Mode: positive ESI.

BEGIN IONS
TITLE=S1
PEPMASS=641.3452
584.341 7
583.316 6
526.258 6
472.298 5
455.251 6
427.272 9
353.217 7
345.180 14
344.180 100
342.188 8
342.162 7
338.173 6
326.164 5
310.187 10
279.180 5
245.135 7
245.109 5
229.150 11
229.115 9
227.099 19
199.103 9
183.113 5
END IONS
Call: Unknown. It comes off at 275 s.

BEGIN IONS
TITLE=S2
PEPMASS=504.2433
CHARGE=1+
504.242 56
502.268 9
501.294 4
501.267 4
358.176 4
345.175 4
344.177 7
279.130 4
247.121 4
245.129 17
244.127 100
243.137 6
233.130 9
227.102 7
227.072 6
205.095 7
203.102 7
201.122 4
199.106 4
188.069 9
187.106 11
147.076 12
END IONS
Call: Ion C24H34N5O7+, likely [M+H]+ of C24H33N5O7; structure open. It comes off at 74 s.
Possible structures for C24H33N5O7 [M+H]+ (probability): NC(=O)CCC(NC(=O)C1CCCN1C(=O)C(Cc1ccc(O)cc1)NC(=O)C1CCCN1)C(=O)O (in silico): 0.16 | NC(=O)CCC(NC(=O)C1CCCN1C(=O)C1CCCN1C(=O)C(N)Cc1ccc(O)cc1)C(=O)O (in silico): 0.03 | something else: 0.81
Assigned peaks: m/z 504.242 C24H34N5O7+ (precursor) | m/z 358.176 C19H24N3O4+ | m/z 344.177 C22H22N3O+ | m/z 279.130 C9H19N4O6+ | m/z 243.137 C16H19O2+ | m/z 227.102 C10H15N2O4+ | m/z 227.072 C14H11O3+ | m/z 203.102 C8H15N2O4+ | m/z 147.076 C5H11N2O3+

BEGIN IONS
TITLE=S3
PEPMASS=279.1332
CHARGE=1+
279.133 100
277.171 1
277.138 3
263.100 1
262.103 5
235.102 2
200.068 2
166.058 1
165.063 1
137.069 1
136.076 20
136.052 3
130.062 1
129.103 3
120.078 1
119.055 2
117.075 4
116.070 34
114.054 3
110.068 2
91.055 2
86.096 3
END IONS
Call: Formula C14H18N2O4, ion [M+H]+. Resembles tyrosyl-proline (NC(Cc1ccc(O)cc1)C(=O)N1CCCC1C(=O)O) but not peak for peak; possibly an isomer. Class: Carboxylic acids and derivatives. It comes off at 54 s.
Assigned peaks: m/z 279.133 C14H19N2O4+ (precursor) | m/z 136.076 C8H10NO+ | m/z 116.070 C5H10NO2+ | m/z 114.054 C5H8NO2+ | m/z 91.055 C7H7+ | m/z 86.096 C5H12N+

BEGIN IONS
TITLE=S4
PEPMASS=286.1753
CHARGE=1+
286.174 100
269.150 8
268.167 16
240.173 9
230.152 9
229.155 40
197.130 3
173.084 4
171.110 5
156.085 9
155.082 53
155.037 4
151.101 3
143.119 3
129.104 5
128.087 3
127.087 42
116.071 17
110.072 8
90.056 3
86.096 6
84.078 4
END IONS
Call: Ion C13H24N3O4+, likely [M+H]+ of C13H23N3O4; structure open. Class: Polypeptides. It comes off at 85 s.
Possible structures for C13H23N3O4 [M+H]+ (probability): Gly-Pro-Leu, CC(C)CC(NC(=O)C1CCCN1C(=O)CN)C(=O)O: 0.23 | Gly-Pro-Ile, CCC(C)C(NC(=O)C1CCCN1C(=O)CN)C(=O)O: 0.22 | something else: 0.55
Assigned peaks: m/z 286.174 C13H24N3O4+ (precursor) | m/z 269.150 C13H21N2O4+ | m/z 268.167 C13H22N3O3+ | m/z 230.152 C10H20N3O3+ | m/z 229.155 C11H21N2O3+ | m/z 197.130 C10H17N2O2+ | m/z 155.082 C7H11N2O2+ | m/z 143.119 C7H15N2O+ | m/z 127.087 C6H11N2O+ | m/z 116.071 C5H10NO2+ | m/z 110.072 C5H8N3+ | m/z 90.056 C3H8NO2+ | m/z 86.096 C5H12N+

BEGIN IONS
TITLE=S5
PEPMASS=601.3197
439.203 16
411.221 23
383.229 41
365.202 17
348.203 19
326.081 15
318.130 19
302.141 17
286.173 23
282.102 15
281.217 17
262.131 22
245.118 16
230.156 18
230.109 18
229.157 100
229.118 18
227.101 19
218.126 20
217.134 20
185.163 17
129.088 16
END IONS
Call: No confident match or formula. It comes off at 241 s.

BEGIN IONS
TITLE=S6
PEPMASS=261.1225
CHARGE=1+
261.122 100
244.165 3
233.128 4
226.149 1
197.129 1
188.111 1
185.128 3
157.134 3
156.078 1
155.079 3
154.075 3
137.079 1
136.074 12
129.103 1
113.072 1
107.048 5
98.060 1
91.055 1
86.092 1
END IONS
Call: cyclo(tyrosyl-prolyl), O=C1NC(Cc2ccc(O)cc2)C(=O)N2CCCC12 or a close isomer (C14H16N2O3, [M+H]+). Class: Carboxylic acids and derivatives. It comes off at 114 s.
Possible structures for C14H16N2O3 [M+H]+ (probability): cyclo(tyrosyl-prolyl), O=C1NC(Cc2ccc(O)cc2)C(=O)N2CCCC12: 0.93 | something else: 0.07
Assigned peaks: m/z 261.122 C14H17N2O3+ (precursor) | m/z 233.128 C13H17N2O2+ | m/z 136.074 C8H10NO+ | m/z 129.103 C6H13N2O+ | m/z 113.072 C5H9N2O+ | m/z 107.048 C7H7O+ | m/z 98.060 C5H8NO+ | m/z 91.055 C7H7+

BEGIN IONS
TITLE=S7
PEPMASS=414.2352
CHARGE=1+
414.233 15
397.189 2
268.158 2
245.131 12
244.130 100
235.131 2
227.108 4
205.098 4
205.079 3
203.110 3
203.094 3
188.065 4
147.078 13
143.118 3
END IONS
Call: Ion C18H32N5O6+, likely [M+H]+ of C18H31N5O6; structure open. Class: Polypeptides. It comes off at 73 s.
Possible structures for C18H31N5O6 [M+H]+ (probability): CCC(C)C(NC(=O)CN)C(=O)N1CCCC1C(=O)NC(CCC(N)=O)C(=O)O (in silico): 0.15 | CC(C)CC(NC(=O)CN)C(=O)N1CCCC1C(=O)NC(CCC(N)=O)C(=O)O (in silico): 0.06 | something else: 0.79
Assigned peaks: m/z 414.233 C18H32N5O6+ (precursor) | m/z 244.130 C10H18N3O4+ | m/z 227.108 C15H15O2+ | m/z 205.098 C11H13N2O2+ | m/z 147.078 C5H11N2O3+

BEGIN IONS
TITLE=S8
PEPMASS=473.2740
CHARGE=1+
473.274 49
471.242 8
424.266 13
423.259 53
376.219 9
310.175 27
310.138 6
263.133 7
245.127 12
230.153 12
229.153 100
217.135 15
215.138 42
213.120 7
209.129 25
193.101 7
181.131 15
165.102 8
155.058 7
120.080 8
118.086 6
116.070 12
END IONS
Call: Ion C25H37N4O5+, likely [M+H]+ of C25H36N4O5; structure open. Class: Polypeptides. It comes off at 195 s.
Possible structures for C25H36N4O5 [M+H]+ (probability): CCC(C)C(NC(=O)C1CCCN1C(=O)C(Cc1ccccc1)NC(=O)C1CCCN1)C(=O)O (in silico): 0.06 | CC(C)CC(NC(=O)C1CCCN1C(=O)C(Cc1ccccc1)NC(=O)C1CCCN1)C(=O)O (in silico): 0.03 | CCC(C)C(NC(=O)C1CCCN1C(=O)C1CCCN1C(=O)C(N)Cc1ccccc1)C(=O)O (in silico): 0.03 | something else: 0.88
Assigned peaks: m/z 473.274 C25H37N4O5+ (precursor) | m/z 423.259 C21H35N4O5+ | m/z 376.219 C20H30N3O4+ | m/z 310.175 C15H24N3O4+ | m/z 310.138 C14H20N3O5+ | m/z 263.133 C9H19N4O5+ | m/z 245.127 C14H17N2O2+ | m/z 229.153 C11H21N2O3+ | m/z 217.135 C13H17N2O+ | m/z 215.138 C10H19N2O3+ | m/z 213.120 C5H17N4O5+ | m/z 209.129 C11H17N2O2+ | m/z 193.101 C15H13+ | m/z 181.131 C5H17N4O3+ | m/z 165.102 C9H13N2O+ | m/z 120.080 C8H10N+ | m/z 118.086 C5H12NO2+ | m/z 116.070 C5H10NO2+

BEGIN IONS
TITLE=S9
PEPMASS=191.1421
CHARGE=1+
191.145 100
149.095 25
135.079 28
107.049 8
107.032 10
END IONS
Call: Ion formula C13H19O+; adduct and structure open. It comes off at 301 s.
Assigned peaks: m/z 191.145 C13H19O+ (precursor) | m/z 149.095 C10H13O+ | m/z 135.079 C9H11O+ | m/z 107.049 C7H7O+

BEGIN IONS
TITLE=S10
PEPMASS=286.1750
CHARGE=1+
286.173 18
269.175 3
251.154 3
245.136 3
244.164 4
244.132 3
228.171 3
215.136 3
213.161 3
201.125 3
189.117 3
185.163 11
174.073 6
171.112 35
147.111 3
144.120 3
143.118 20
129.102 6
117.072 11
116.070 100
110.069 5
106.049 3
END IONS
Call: Ion C13H24N3O4+, likely [M+H]+ of C13H23N3O4; structure open. It comes off at 54 s.
Possible structures for C13H23N3O4 [M+H]+ (probability): Ala-Val-Pro, CC(N)C(=O)NC(C(=O)N1CCCC1C(=O)O)C(C)C: 0.05 | CC(C)CC(N)C(=O)NCC(=O)N1CCCC1C(=O)O: 0.05 | Gly-Leu-Pro, CC(C)CC(NC(=O)CN)C(=O)N1CCCC1C(=O)O: 0.04 | something else: 0.86
Assigned peaks: m/z 286.173 C13H24N3O4+ (precursor) | m/z 185.163 C10H21N2O+ | m/z 171.112 C8H15N2O2+ | m/z 143.118 C7H15N2O+ | m/z 129.102 C6H13N2O+ | m/z 116.070 C5H10NO2+ | m/z 110.069 C5H8N3+

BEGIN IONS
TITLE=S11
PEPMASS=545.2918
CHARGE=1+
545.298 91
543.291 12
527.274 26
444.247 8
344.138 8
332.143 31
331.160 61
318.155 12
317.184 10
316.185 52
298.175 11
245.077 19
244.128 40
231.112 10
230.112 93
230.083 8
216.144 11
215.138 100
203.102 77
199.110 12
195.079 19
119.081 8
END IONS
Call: Ion C23H41N6O9+, likely [M+H]+ of C23H40N6O9; structure open. It comes off at 89 s.
Possible structures for C23H40N6O9 [M+H]+ (probability): CC(C)C(NC(=O)C1CCCN1C(=O)C(NC(=O)C(CCC(N)=O)NC(=O)C(N)C(C)O)C(C)O)C(=O)O (in silico): 0.11 | CCC(C)C(N)C(=O)NC(C(=O)NC(C(=O)NC(CC(N)=O)C(=O)N1CCCC1C(=O)O)C(C)O)C(C)O: 0.09 | something else: 0.80
Assigned peaks: m/z 444.247 C19H34N5O7+ | m/z 344.138 C9H22N5O9+ | m/z 318.155 C14H24NO7+ | m/z 244.128 C10H18N3O4+ | m/z 230.083 C13H12NO3+ | m/z 215.138 C10H19N2O3+ | m/z 199.110 C14H15O+ | m/z 195.079 C14H11O+ | m/z 119.081 C4H11N2O2+

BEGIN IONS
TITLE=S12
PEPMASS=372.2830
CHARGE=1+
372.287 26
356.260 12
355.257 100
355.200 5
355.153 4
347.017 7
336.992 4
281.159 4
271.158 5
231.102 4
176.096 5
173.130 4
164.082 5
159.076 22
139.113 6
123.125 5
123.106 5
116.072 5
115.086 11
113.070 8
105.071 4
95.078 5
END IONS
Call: Ion C19H38N3O4+, likely [M+H]+ of C19H37N3O4; structure open. Class: Carboxylic acids and derivatives. It comes off at 310 s.
Assigned peaks: m/z 372.287 C19H38N3O4+ (precursor) | m/z 355.257 C19H35N2O4+ | m/z 164.082 C8H10N3O+ | m/z 159.076 C6H11N2O3+ | m/z 139.113 C9H15O+ | m/z 116.072 C5H10NO2+ | m/z 115.086 C5H11N2O+ | m/z 113.070 C5H9N2O+ | m/z 105.071 C8H9+

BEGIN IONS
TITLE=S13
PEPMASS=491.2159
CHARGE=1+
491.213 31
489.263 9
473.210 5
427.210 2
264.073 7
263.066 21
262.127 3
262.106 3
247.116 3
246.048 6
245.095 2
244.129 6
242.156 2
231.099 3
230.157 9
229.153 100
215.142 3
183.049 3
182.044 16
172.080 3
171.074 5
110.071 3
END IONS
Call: Ion C20H35N4O8S+, likely [M+H]+ of C20H34N4O8S; structure open. Class: Polypeptides. It comes off at 102 s.
Possible structures for C20H34N4O8S [M+H]+ (probability): CC(C)CC(NC(=O)C1CCCN1C(=O)C(CC(=O)O)NC(=O)C(N)CCS(C)=O)C(=O)O (in silico): 0.06 | CCC(C)C(NC(=O)C1CCCN1C(=O)C(CCS(C)=O)NC(=O)C(N)CC(=O)O)C(=O)O (in silico): 0.05 | something else: 0.89
Assigned peaks: m/z 491.213 C20H35N4O8S+ (precursor) | m/z 473.210 C20H33N4O7S+ | m/z 244.129 C10H18N3O4+ | m/z 229.153 C11H21N2O3+ | m/z 182.044 C8H8NO4+ | m/z 171.074 C7H11N2O3+

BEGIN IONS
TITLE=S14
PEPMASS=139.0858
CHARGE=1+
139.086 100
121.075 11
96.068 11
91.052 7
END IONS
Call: Ion C7H11N2O+, likely [M+H]+ of C7H10N2O; structure open. It comes off at 319 s.
Possible structures for C7H10N2O [M+H]+ (probability): 1-(5-methylidene-1,2-dihydropyrazol-3-yl)propan-2-one, C=C1C=C(CC(C)=O)NN1: 0.26 | N-(3,4-dimethyl-1H-pyrrol-2-yl)formamide, Cc1c[nH]c(NC=O)c1C: 0.04 | 1-(1,2-dihydropyrazin-6-yl)propan-1-one, CCC(=O)C1=CN=CCN1: 0.03 | something else: 0.67
Assigned peaks: m/z 139.086 C7H11N2O+ (precursor) | m/z 121.075 C7H9N2+

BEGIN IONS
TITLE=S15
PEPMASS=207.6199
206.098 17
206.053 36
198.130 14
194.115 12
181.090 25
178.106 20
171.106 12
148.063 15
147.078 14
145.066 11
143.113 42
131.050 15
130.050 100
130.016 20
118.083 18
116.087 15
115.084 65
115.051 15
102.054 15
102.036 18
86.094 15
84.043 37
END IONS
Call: No confident match or formula. It comes off at 108 s.

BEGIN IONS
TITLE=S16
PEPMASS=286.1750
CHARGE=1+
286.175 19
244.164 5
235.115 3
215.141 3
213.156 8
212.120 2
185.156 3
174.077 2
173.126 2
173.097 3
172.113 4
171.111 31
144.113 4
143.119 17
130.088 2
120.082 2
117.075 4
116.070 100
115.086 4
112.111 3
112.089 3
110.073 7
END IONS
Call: Ion C13H24N3O4+, likely [M+H]+ of C13H23N3O4; structure open. It comes off at 56 s.
Possible structures for C13H23N3O4 [M+H]+ (probability): Ala-Val-Pro, CC(N)C(=O)NC(C(=O)N1CCCC1C(=O)O)C(C)C: 0.05 | CC(C)CC(N)C(=O)NCC(=O)N1CCCC1C(=O)O: 0.05 | Gly-Leu-Pro, CC(C)CC(NC(=O)CN)C(=O)N1CCCC1C(=O)O: 0.04 | something else: 0.86
Assigned peaks: m/z 286.175 C13H24N3O4+ (precursor) | m/z 244.164 C11H22N3O3+ | m/z 171.111 C8H15N2O2+ | m/z 143.119 C7H15N2O+ | m/z 116.070 C5H10NO2+

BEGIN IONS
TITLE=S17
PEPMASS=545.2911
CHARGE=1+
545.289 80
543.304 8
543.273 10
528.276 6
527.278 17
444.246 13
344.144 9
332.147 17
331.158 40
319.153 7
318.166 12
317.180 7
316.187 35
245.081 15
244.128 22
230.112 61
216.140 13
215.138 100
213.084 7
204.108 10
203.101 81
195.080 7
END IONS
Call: Ion C23H41N6O9+, likely [M+H]+ of C23H40N6O9; structure open. It comes off at 91 s.
Possible structures for C23H40N6O9 [M+H]+ (probability): CC(C)C(NC(=O)C1CCCN1C(=O)C(NC(=O)C(CCC(N)=O)NC(=O)C(N)C(C)O)C(C)O)C(=O)O (in silico): 0.11 | CCC(C)C(N)C(=O)NC(C(=O)NC(C(=O)NC(CC(N)=O)C(=O)N1CCCC1C(=O)O)C(C)O)C(C)O: 0.09 | something else: 0.80
Assigned peaks: m/z 545.289 C23H41N6O9+ (precursor) | m/z 527.278 C23H39N6O8+ | m/z 444.246 C19H34N5O7+ | m/z 332.147 C13H22N3O7+ | m/z 244.128 C10H18N3O4+ | m/z 230.112 C9H16N3O4+ | m/z 215.138 C10H19N2O3+ | m/z 204.108 C6H14N5O3+ | m/z 195.080 C14H11O+

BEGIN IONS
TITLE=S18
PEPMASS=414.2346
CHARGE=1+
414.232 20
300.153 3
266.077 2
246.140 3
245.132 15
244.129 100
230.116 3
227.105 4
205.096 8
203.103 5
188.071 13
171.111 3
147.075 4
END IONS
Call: Ion C18H32N5O6+, likely [M+H]+ of C18H31N5O6; structure open. Class: Polypeptides. It comes off at 73 s.
Possible structures for C18H31N5O6 [M+H]+ (probability): CC(N)C(=O)NC(C(=O)N1CCCC1C(=O)NC(CCC(N)=O)C(=O)O)C(C)C (in silico): 0.06 | CCC(C)C(NC(=O)CN)C(=O)N1CCCC1C(=O)NC(CCC(N)=O)C(=O)O (in silico): 0.06 | CC(C)CC(NC(=O)CN)C(=O)N1CCCC1C(=O)NC(CCC(N)=O)C(=O)O (in silico): 0.04 | something else: 0.84
Assigned peaks: m/z 244.129 C10H18N3O4+ | m/z 205.096 C11H13N2O2+ | m/z 203.103 C8H15N2O4+ | m/z 188.071 C11H10NO2+

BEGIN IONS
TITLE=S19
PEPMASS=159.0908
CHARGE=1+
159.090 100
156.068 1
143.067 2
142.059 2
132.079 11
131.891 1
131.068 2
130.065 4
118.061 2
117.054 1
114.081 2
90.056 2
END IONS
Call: Ion C10H11N2+, likely [M+H]+ of C10H10N2; structure open. It comes off at 68 s.
Possible structures for C10H10N2 [M+H]+ (probability): 1,5-Naphthalenediamine, Nc1cccc2c(N)cccc12: 0.38 | Nicotyrine, Cn1cccc1-c1cccnc1: 0.04 | something else: 0.58
Assigned peaks: m/z 159.090 C10H11N2+ (precursor) | m/z 132.079 C9H10N+ | m/z 130.065 C9H8N+

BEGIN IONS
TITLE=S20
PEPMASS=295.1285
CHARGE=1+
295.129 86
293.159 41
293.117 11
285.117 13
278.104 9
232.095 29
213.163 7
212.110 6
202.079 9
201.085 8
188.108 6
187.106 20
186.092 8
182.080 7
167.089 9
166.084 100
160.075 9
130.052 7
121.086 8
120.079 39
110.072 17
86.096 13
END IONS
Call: C14H18N2O5, seen as [M+H]+; assigned to Glutamylphenylalanine, NC(CCC(=O)NC(Cc1ccccc1)C(=O)O)C(=O)O. Class: Carboxylic acids and derivatives. It comes off at 88 s.
Possible structures for C14H18N2O5 [M+H]+ (probability): Glutamylphenylalanine, NC(CCC(=O)NC(Cc1ccccc1)C(=O)O)C(=O)O: 0.95 | something else: 0.05
Assigned peaks: m/z 295.129 C14H19N2O5+ (precursor) | m/z 278.104 C14H16NO5+ | m/z 232.095 C13H14NO3+ | m/z 201.085 C8H13N2O4+ | m/z 187.106 C8H15N2O3+ | m/z 186.092 C12H12NO+ | m/z 182.080 C9H12NO3+ | m/z 166.084 C9H12NO2+ (piece *NC(Cc1ccccc1)C(=O)O) | m/z 160.075 C10H10NO+ | m/z 121.086 C5H13O3+ | m/z 120.079 C8H10N+ phenylalanine immonium | m/z 86.096 C5H12N+

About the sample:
Sample origin: Staphylococcus epidermidis
Acquired on: maXis
Study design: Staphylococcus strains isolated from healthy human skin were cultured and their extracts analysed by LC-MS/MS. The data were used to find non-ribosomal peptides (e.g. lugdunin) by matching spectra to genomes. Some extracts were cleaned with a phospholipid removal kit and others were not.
Run details: extract: methanol; material: bacterial culture supernatant extract; medium: Tryptic Soy Broth; setting: healthy human skin isolate
Data set: Staphylococcus healthy skin isolates
